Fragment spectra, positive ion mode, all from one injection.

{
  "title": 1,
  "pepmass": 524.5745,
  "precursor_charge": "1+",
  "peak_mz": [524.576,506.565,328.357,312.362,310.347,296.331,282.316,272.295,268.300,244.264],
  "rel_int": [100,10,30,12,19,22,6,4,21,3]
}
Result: Composition C35H74NO+; not identified further. (p = 0.99). Retention 71.6 min.
Assigned peaks: 524.576 C35H74NO+ (precursor) | 506.565 C35H72N+ loss of H2O | 328.357 C21H46NO+ | 312.362 C21H46N+ | 310.347 C21H44N+ | 296.331 C20H42N+ | 282.316 C19H40N+ | 272.295 C17H38NO+ | 268.300 C18H38N+ | 244.264 C15H34NO+

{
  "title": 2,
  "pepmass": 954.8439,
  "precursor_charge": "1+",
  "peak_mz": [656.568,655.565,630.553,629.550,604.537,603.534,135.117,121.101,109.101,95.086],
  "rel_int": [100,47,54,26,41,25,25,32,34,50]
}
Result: Level 3: TG 58:5 | C61H108O6 | [M+NH4]+. Retention 71.7 min.
Assigned peaks: 655.565 C43H75O4+ | 629.550 C41H73O4+ | 603.534 C39H71O4+ | 135.117 C10H15+ | 121.101 C9H13+ | 109.101 C8H13+ | 95.086 C7H11+

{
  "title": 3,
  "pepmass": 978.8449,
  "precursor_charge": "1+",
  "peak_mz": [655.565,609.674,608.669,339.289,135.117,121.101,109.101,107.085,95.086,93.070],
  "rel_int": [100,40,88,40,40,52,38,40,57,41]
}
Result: Composition C63H112NO6+; not identified further. (p = 1.00). Retention 71.7 min.
Assigned peaks: 655.565 C43H75O4+ | 608.669 C41H86NO+ | 339.289 C21H39O3+ | 135.117 C10H15+ | 121.101 C9H13+ | 109.101 C8H13+ | 107.085 C8H11+ | 95.086 C7H11+ | 93.070 C7H9+

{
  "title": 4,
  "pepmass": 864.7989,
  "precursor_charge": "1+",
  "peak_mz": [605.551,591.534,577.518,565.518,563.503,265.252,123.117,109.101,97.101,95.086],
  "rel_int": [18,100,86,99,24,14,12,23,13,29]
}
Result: Level 3: TG 51:1 | C54H102O6 | [M+NH4]+. Sum composition; the individual chains are not resolved. Retention 71.7 min.
Assigned peaks: 605.551 C39H73O4+ | 591.534 C38H71O4+ | 577.518 C37H69O4+ | 565.518 C36H69O4+ | 563.503 C36H67O4+ | 265.252 C18H33O+ | 123.117 C9H15+ | 109.101 C8H13+ | 97.101 C7H13+ | 95.086 C7H11+

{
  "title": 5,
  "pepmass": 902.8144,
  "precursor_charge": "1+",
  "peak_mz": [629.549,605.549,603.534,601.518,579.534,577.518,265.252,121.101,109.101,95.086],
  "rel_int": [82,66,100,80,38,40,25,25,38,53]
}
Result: triacylglycerol; TG 54:3; C57H104O6; [M+NH4]+. Retention 71.8 min.
Assigned peaks: 629.549 C41H73O4+ | 605.549 C39H73O4+ | 603.534 C39H71O4+ | 601.518 C39H69O4+ | 579.534 C37H71O4+ | 577.518 C37H69O4+ | 265.252 C18H33O+ | 121.101 C9H13+ | 109.101 C8H13+ | 95.086 C7H11+

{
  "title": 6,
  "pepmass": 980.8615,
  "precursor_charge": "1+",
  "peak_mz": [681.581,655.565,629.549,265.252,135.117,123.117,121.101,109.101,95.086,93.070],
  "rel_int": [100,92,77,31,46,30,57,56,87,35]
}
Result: Lipid: TG 60:6 (C63H110O6, [M+NH4]+). Retention 71.9 min.
Assigned peaks: 681.581 C45H77O4+ | 655.565 C43H75O4+ | 629.549 C41H73O4+ | 265.252 C18H33O+ | 135.117 C10H15+ | 123.117 C9H15+ | 121.101 C9H13+ | 109.101 C8H13+ | 95.086 C7H11+ | 93.070 C7H9+

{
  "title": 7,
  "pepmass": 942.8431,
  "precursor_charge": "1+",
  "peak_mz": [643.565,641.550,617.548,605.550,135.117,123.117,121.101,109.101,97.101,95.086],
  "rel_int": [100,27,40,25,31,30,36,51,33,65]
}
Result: Lipid: TG 57:4 (C60H108O6, [M+NH4]+). Sum composition; the individual chains are not resolved. Retention 72.0 min.
Assigned peaks: 643.565 C42H75O4+ | 641.550 C42H73O4+ | 617.548 C40H73O4+ | 605.550 C39H73O4+ | 135.117 C10H15+ | 123.117 C9H15+ | 121.101 C9H13+ | 109.101 C8H13+ | 97.101 C7H13+ | 95.086 C7H11+

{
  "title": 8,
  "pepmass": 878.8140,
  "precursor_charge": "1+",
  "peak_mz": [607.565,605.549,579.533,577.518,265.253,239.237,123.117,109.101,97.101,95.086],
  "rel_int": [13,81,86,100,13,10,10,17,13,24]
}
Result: [M+NH4]+ of TG 52:1, C55H104O6 (rule-based lipid annotation). Retention 72.3 min.
Assigned peaks: 607.565 C39H75O4+ | 605.549 C39H73O4+ | 579.533 C37H71O4+ | 577.518 C37H69O4+ | 265.253 C18H33O+ | 239.237 C16H31O+ | 123.117 C9H15+ | 109.101 C8H13+ | 97.101 C7H13+ | 95.086 C7H11+

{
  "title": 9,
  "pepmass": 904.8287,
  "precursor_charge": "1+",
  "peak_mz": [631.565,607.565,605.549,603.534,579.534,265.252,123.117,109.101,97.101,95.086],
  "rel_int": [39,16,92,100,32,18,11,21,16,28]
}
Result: triacylglycerol; TG 54:2; C57H106O6; [M+NH4]+. Retention 72.4 min.
Assigned peaks: 631.565 C41H75O4+ | 607.565 C39H75O4+ | 605.549 C39H73O4+ | 603.534 C39H71O4+ | 579.534 C37H71O4+ | 265.252 C18H33O+ | 123.117 C9H15+ | 109.101 C8H13+ | 97.101 C7H13+ | 95.086 C7H11+

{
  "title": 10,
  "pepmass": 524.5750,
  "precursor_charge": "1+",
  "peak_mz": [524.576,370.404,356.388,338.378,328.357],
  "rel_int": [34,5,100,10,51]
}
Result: Composition C35H74NO+; not identified further. Likely class: Organonitrogen compounds. (p = 0.98). Retention 72.6 min.
Assigned peaks: 524.576 C35H74NO+ (precursor) | 370.404 C24H52NO+ | 356.388 C23H50NO+ | 338.378 C23H48N+ | 328.357 C21H46NO+

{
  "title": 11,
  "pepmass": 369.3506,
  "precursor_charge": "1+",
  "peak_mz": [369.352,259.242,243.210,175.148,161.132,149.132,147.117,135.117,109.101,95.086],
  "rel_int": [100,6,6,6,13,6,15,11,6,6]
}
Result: Composition C27H45+; not identified further. (p = 1.00). Retention 72.8 min.
Assigned peaks: 369.352 C27H45+ (precursor) | 259.242 C19H31+ | 243.210 C18H27+ | 175.148 C13H19+ | 161.132 C12H17+ | 149.132 C11H17+ | 147.117 C11H15+ | 135.117 C10H15+ | 109.101 C8H13+ | 95.086 C7H11+

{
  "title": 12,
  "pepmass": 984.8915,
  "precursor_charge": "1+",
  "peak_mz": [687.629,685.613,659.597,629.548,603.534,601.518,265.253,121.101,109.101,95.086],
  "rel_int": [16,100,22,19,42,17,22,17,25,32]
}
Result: [M+NH4]+ of TG 60:4, C63H114O6 (rule-based lipid annotation). Retention 72.8 min.
Assigned peaks: 687.629 C45H83O4+ | 685.613 C45H81O4+ | 659.597 C43H79O4+ | 629.548 C41H73O4+ | 603.534 C39H71O4+ | 601.518 C39H69O4+ | 265.253 C18H33O+ | 121.101 C9H13+ | 109.101 C8H13+ | 95.086 C7H11+

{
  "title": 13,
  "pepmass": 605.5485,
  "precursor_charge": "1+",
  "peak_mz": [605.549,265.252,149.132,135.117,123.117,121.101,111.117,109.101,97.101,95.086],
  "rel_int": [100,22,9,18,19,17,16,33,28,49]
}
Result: Ion C39H73O4+, likely [M+H-H2O]+ of C39H74O5; structure open. (p = 0.95). Retention 73.0 min.
Assigned peaks: 605.549 C39H73O4+ (precursor) | 265.252 C18H33O+ | 149.132 C11H17+ | 135.117 C10H15+ | 123.117 C9H15+ | 121.101 C9H13+ | 111.117 C8H15+ | 109.101 C8H13+ | 97.101 C7H13+ | 95.086 C7H11+

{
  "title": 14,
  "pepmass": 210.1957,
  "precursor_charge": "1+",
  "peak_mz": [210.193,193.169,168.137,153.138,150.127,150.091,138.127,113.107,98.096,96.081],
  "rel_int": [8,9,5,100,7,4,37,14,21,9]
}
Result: Ion C12H24N3+, likely [M+H]+ of C12H23N3; structure open. (p = 0.85). Retention 73.3 min.
Assigned peaks: 193.169 C12H21N2+ loss of NH3 | 153.138 C9H17N2+ loss of C3H7N | 150.127 C10H16N+ loss of C2H8N2 | 138.127 C9H16N+ loss of C3H8N2 | 113.107 C6H13N2+ loss of C6H11N | 98.096 C6H12N+ | 96.081 C6H10N+

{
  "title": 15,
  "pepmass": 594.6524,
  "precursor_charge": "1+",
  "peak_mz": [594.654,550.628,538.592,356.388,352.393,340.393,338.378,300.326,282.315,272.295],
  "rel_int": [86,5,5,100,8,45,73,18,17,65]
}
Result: Composition C40H84NO+; not identified further. (p = 0.97). Retention 73.4 min.
Assigned peaks: 594.654 C40H84NO+ (precursor) | 550.628 C38H80N+ loss of C2H4O | 538.592 C36H76NO+ loss of C4H8 | 356.388 C23H50NO+ | 352.393 C24H50N+ | 340.393 C23H50N+ | 338.378 C23H48N+ | 300.326 C19H42NO+ | 282.315 C19H40N+ | 272.295 C17H38NO+

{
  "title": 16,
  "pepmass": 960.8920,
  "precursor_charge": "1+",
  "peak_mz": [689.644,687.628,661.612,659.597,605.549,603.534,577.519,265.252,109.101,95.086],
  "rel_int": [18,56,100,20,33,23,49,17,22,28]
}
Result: Lipid: TG 58:2 (C61H114O6, [M+NH4]+). Retention 73.4 min.
Assigned peaks: 689.644 C45H85O4+ | 687.628 C45H83O4+ | 661.612 C43H81O4+ | 659.597 C43H79O4+ | 605.549 C39H73O4+ | 603.534 C39H71O4+ | 577.519 C37H69O4+ | 265.252 C18H33O+ | 109.101 C8H13+ | 95.086 C7H11+

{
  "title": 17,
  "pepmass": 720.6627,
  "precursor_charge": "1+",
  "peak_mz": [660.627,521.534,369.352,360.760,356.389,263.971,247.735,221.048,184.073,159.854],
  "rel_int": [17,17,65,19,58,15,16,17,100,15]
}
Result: Precursor ion composition C49H86NO2+; no structure assigned. Retention 73.6 min.
Assigned peaks: 369.352 C27H45+ | 356.389 C23H50NO+

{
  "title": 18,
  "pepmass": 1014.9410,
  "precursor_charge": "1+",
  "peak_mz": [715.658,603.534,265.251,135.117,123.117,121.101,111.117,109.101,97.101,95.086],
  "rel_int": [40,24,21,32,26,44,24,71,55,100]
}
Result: Level 3: TG 62:3 | C65H120O6 | [M+NH4]+. Retention 73.8 min.
Assigned peaks: 715.658 C47H87O4+ | 603.534 C39H71O4+ | 265.251 C18H33O+ | 135.117 C10H15+ | 123.117 C9H15+ | 121.101 C9H13+ | 111.117 C8H15+ | 109.101 C8H13+ | 97.101 C7H13+ | 95.086 C7H11+

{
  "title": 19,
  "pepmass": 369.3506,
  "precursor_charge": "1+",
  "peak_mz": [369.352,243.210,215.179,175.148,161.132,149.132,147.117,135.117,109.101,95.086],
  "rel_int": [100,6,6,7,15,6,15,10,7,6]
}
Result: Composition C27H45+; not identified further. (p = 1.00). Retention 73.8 min.
Assigned peaks: 369.352 C27H45+ (precursor) | 243.210 C18H27+ | 215.179 C16H23+ | 175.148 C13H19+ | 161.132 C12H17+ | 149.132 C11H17+ | 147.117 C11H15+ | 135.117 C10H15+ | 109.101 C8H13+ | 95.086 C7H11+

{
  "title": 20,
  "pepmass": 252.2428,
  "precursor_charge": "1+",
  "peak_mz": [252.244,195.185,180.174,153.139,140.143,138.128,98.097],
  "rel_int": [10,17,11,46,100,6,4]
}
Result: Ion C15H30N3+, likely [M+H]+ of C15H29N3; structure open. (p = 0.98). Retention 73.9 min.
Assigned peaks: 252.244 C15H30N3+ (precursor) | 195.185 C12H23N2+ loss of C3H7N | 180.174 C12H22N+ loss of C3H8N2 | 153.139 C9H17N2+ loss of C6H13N | 140.143 C9H18N+ | 138.128 C9H16N+ | 98.097 C6H12N+

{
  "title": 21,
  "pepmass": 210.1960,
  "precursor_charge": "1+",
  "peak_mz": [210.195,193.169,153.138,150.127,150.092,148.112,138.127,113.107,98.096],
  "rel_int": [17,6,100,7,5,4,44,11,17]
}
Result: Ion C12H24N3+, likely [M+H]+ of C12H23N3; structure open. (p = 0.85). Retention 74.3 min.
Assigned peaks: 210.195 C12H24N3+ (precursor) | 193.169 C12H21N2+ loss of NH3 | 153.138 C9H17N2+ loss of C3H7N | 150.127 C10H16N+ loss of C2H8N2 | 138.127 C9H16N+ loss of C3H8N2 | 113.107 C6H13N2+ loss of C6H11N | 98.096 C6H12N+

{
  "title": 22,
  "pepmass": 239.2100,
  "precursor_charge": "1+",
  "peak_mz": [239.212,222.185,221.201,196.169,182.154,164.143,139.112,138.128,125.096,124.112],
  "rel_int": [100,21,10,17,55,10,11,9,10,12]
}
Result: Composition C14H27N2O+; not identified further. (p = 0.95). Retention 74.4 min.
Assigned peaks: 239.212 C14H27N2O+ (precursor) | 222.185 C14H24NO+ loss of NH3 | 221.201 C14H25N2+ loss of H2O | 196.169 C12H22NO+ loss of C2H5N | 182.154 C11H20NO+ loss of C3H7N | 164.143 C11H18N+ loss of C3H9NO | 139.112 C9H15O+ | 138.128 C9H16N+ | 125.096 C8H13O+ | 124.112 C8H14N+

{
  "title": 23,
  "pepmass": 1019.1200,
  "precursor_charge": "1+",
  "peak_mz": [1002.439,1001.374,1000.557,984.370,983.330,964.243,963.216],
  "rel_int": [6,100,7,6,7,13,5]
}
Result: Unknown. Retention 74.8 min.

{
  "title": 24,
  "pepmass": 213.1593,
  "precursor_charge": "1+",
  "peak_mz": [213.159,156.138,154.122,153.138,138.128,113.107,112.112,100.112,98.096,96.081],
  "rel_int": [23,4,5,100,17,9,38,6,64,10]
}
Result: Ion C11H21N2O2+, likely [M+H]+ of C11H20N2O2; structure open. (p = 0.90). Retention 74.8 min.
Assigned peaks: 213.159 C11H21N2O2+ (precursor) | 156.138 C9H18NO+ loss of C2H3NO | 154.122 C9H16NO+ loss of C2H5NO | 153.138 C9H17N2+ loss of C2H4O2 | 138.128 C9H16N+ loss of C2H5NO2 | 113.107 C6H13N2+ | 112.112 C7H14N+ | 100.112 C6H14N+ | 98.096 C6H12N+ | 96.081 C6H10N+

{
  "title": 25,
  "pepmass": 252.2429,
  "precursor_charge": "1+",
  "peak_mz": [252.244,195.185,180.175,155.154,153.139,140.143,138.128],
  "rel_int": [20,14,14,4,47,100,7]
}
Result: Ion C15H30N3+, likely [M+H]+ of C15H29N3; structure open. (p = 0.98). Retention 74.9 min.
Assigned peaks: 252.244 C15H30N3+ (precursor) | 195.185 C12H23N2+ loss of C3H7N | 180.175 C12H22N+ loss of C3H8N2 | 155.154 C9H19N2+ loss of C6H11N | 153.139 C9H17N2+ loss of C6H13N | 140.143 C9H18N+ | 138.128 C9H16N+

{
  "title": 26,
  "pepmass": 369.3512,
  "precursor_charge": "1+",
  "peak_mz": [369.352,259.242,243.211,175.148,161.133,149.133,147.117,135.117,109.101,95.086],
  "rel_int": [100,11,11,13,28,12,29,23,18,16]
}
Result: Composition C27H45+; not identified further. (p = 1.00). Retention 75.0 min.
Assigned peaks: 369.352 C27H45+ (precursor) | 259.242 C19H31+ | 243.211 C18H27+ | 175.148 C13H19+ | 161.133 C12H17+ | 149.133 C11H17+ | 147.117 C11H15+ | 135.117 C10H15+ | 109.101 C8H13+ | 95.086 C7H11+

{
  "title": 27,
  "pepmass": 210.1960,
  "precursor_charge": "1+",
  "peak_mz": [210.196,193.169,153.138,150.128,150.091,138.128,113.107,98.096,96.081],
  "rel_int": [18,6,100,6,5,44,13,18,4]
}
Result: Ion C12H24N3+, likely [M+H]+ of C12H23N3; structure open. (p = 0.85). Retention 75.4 min.
Assigned peaks: 210.196 C12H24N3+ (precursor) | 193.169 C12H21N2+ loss of NH3 | 153.138 C9H17N2+ loss of C3H7N | 150.128 C10H16N+ loss of C2H8N2 | 138.128 C9H16N+ loss of C3H8N2 | 113.107 C6H13N2+ loss of C6H11N | 98.096 C6H12N+ | 96.081 C6H10N+

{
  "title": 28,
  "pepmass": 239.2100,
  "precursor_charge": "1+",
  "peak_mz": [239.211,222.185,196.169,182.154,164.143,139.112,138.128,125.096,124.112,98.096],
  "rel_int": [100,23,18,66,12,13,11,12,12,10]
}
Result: Composition C14H27N2O+; not identified further. (p = 0.95). Retention 75.5 min.
Assigned peaks: 239.211 C14H27N2O+ (precursor) | 222.185 C14H24NO+ loss of NH3 | 196.169 C12H22NO+ loss of C2H5N | 182.154 C11H20NO+ loss of C3H7N | 164.143 C11H18N+ loss of C3H9NO | 139.112 C9H15O+ | 138.128 C9H16N+ | 125.096 C8H13O+ | 124.112 C8H14N+ | 98.096 C6H12N+

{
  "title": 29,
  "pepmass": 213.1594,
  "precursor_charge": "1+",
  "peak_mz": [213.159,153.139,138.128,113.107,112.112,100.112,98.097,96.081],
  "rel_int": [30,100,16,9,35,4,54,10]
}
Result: Ion C11H21N2O2+, likely [M+H]+ of C11H20N2O2; structure open. (p = 0.90). Retention 75.8 min.
Assigned peaks: 213.159 C11H21N2O2+ (precursor) | 153.139 C9H17N2+ loss of C2H4O2 | 138.128 C9H16N+ loss of C2H5NO2 | 113.107 C6H13N2+ | 112.112 C7H14N+ | 100.112 C6H14N+ | 98.097 C6H12N+ | 96.081 C6H10N+

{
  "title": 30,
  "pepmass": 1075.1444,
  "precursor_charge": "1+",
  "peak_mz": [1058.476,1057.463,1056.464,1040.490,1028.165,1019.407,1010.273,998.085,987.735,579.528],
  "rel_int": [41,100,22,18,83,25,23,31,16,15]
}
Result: No annotation. Retention 75.8 min.

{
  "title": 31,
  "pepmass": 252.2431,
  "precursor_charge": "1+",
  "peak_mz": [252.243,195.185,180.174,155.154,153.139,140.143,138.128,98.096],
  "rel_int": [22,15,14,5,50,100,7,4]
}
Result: Ion C15H30N3+, likely [M+H]+ of C15H29N3; structure open. (p = 0.98). Retention 75.9 min.
Assigned peaks: 252.243 C15H30N3+ (precursor) | 195.185 C12H23N2+ loss of C3H7N | 180.174 C12H22N+ loss of C3H8N2 | 155.154 C9H19N2+ loss of C6H11N | 153.139 C9H17N2+ loss of C6H13N | 140.143 C9H18N+ | 138.128 C9H16N+ | 98.096 C6H12N+

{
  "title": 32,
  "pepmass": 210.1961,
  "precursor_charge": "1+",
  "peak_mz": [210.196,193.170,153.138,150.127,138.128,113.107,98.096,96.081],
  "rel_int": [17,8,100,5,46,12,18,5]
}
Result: Ion C12H24N3+, likely [M+H]+ of C12H23N3; structure open. (p = 0.85). Retention 76.4 min.
Assigned peaks: 210.196 C12H24N3+ (precursor) | 193.170 C12H21N2+ loss of NH3 | 153.138 C9H17N2+ loss of C3H7N | 150.127 C10H16N+ loss of C2H8N2 | 138.128 C9H16N+ loss of C3H8N2 | 113.107 C6H13N2+ loss of C6H11N | 98.096 C6H12N+ | 96.081 C6H10N+

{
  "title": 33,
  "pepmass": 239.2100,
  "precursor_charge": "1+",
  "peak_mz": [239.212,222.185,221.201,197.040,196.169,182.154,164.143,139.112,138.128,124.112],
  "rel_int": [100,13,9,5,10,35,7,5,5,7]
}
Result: Composition C14H27N2O+; not identified further. (p = 0.95). Retention 76.5 min.
Assigned peaks: 239.212 C14H27N2O+ (precursor) | 222.185 C14H24NO+ loss of NH3 | 221.201 C14H25N2+ loss of H2O | 196.169 C12H22NO+ loss of C2H5N | 182.154 C11H20NO+ loss of C3H7N | 164.143 C11H18N+ loss of C3H9NO | 139.112 C9H15O+ | 138.128 C9H16N+ | 124.112 C8H14N+

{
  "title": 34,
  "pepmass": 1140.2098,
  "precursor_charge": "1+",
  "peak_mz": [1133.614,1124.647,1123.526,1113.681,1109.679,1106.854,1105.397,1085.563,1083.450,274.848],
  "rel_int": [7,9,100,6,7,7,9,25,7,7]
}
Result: Not annotated. Retention 76.6 min.

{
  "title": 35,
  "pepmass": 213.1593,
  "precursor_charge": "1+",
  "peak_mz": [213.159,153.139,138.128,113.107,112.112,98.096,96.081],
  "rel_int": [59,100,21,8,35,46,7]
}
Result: Ion C11H21N2O2+, likely [M+H]+ of C11H20N2O2; structure open. (p = 0.90). Retention 76.9 min.
Assigned peaks: 213.159 C11H21N2O2+ (precursor) | 153.139 C9H17N2+ loss of C2H4O2 | 138.128 C9H16N+ loss of C2H5NO2 | 113.107 C6H13N2+ | 112.112 C7H14N+ | 98.096 C6H12N+ | 96.081 C6H10N+

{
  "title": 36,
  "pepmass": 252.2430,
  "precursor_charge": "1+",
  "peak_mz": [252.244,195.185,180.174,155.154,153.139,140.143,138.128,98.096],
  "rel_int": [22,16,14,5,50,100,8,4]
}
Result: Ion C15H30N3+, likely [M+H]+ of C15H29N3; structure open. (p = 0.98). Retention 77.0 min.
Assigned peaks: 252.244 C15H30N3+ (precursor) | 195.185 C12H23N2+ loss of C3H7N | 180.174 C12H22N+ loss of C3H8N2 | 155.154 C9H19N2+ loss of C6H11N | 153.139 C9H17N2+ loss of C6H13N | 140.143 C9H18N+ | 138.128 C9H16N+ | 98.096 C6H12N+

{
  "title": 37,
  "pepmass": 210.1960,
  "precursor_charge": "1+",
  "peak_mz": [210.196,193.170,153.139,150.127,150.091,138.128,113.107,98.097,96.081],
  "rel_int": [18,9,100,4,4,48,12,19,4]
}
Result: Ion C12H24N3+, likely [M+H]+ of C12H23N3; structure open. (p = 0.85). Retention 77.5 min.
Assigned peaks: 210.196 C12H24N3+ (precursor) | 193.170 C12H21N2+ loss of NH3 | 153.139 C9H17N2+ loss of C3H7N | 150.127 C10H16N+ loss of C2H8N2 | 138.128 C9H16N+ loss of C3H8N2 | 113.107 C6H13N2+ loss of C6H11N | 98.097 C6H12N+ | 96.081 C6H10N+

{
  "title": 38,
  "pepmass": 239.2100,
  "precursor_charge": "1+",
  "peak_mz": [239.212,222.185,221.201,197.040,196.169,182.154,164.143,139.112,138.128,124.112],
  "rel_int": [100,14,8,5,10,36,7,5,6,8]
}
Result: Composition C14H27N2O+; not identified further. (p = 0.95). Retention 77.6 min.
Assigned peaks: 239.212 C14H27N2O+ (precursor) | 222.185 C14H24NO+ loss of NH3 | 221.201 C14H25N2+ loss of H2O | 196.169 C12H22NO+ loss of C2H5N | 182.154 C11H20NO+ loss of C3H7N | 164.143 C11H18N+ loss of C3H9NO | 139.112 C9H15O+ | 138.128 C9H16N+ | 124.112 C8H14N+

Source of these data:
Organism: Homo sapiens
Mass spectrometer: LTQ Orbitrap Velos
Sample: time: 36 h; material: primary human airway epithelial cells; treatment: icMERS-CoV infection; method: lipidomics LC-MS/MS positive mode, HSS T3 column, LTQ Orbitrap Velos
Dataset: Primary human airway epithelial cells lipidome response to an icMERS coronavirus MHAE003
